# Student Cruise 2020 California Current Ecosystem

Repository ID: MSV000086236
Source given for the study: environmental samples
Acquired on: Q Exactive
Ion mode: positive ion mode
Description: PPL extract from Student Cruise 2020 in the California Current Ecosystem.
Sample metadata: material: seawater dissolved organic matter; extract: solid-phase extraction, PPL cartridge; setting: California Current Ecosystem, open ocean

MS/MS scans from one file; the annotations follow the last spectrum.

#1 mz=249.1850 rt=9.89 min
249.185   100.0 (precursor)
213.164   38.0 (C16H21+ loss of 2 H2O)
231.174   23.9 (C16H23O+ loss of H2O)
163.148   15.3 (C12H19+ loss of C4H6O2)
203.180   13.9 (C15H23+ loss of CH2O2)
133.101   13.5
147.117   11.8 (C11H15+)
173.133   11.8 (C13H17+ loss of C3H8O2)
189.164   10.9 (C14H21+ loss of C2H4O2)
107.086   9.9 (C8H11+)
207.174   9.2 (C14H23O+ loss of C2H2O)
177.164   8.5 (C13H21+ loss of C3H4O2)
221.190   8.4 (C15H25O+ loss of CO)
95.086   8.1 (C7H11+)
#2 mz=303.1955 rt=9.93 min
303.196   100.0 (precursor)
285.185   34.5 (C19H25O2+ loss of H2O)
119.086   31.5 (C9H11+)
95.086   30.3 (C7H11+)
243.139   28.0 (C16H19O2+ loss of C3H8O)
221.154   26.8 (C14H21O2+ loss of C5H6O)
133.101   26.7
107.086   25.1 (C8H11+)
254.147   24.7
271.133   23.7
81.071   22.7 (C6H9+)
243.175   22.5 (C17H23O+ loss of C2H4O2)
123.081   20.8 (C8H11O+)
121.102   20.8
#3 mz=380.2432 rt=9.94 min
84.081   100.0
184.097   48.5 (C9H14NO3+)
115.076   20.9 (C6H11O2+)
331.191   16.7 (C20H27O4+ loss of CH7NO)
107.086   13.6 (C8H11+)
149.096   12.4 (C10H13O+)
189.164   12.4 (C14H21+)
133.101   12.3
313.180   11.1 (C20H25O3+ loss of CH9NO2)
121.102   10.8
119.086   10.6 (C9H11+)
231.174   10.4 (C16H23O+)
331.154   10.2
345.207   10.2 (C21H29O4+ loss of H2O + NH3)

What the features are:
1 (249.1850): Ion formula C16H25O2+; adduct and structure open.
2 (303.1955): Ion formula C19H27O3+; adduct and structure open.
3 (380.2432): Ion formula C21H34NO5+; adduct and structure open.
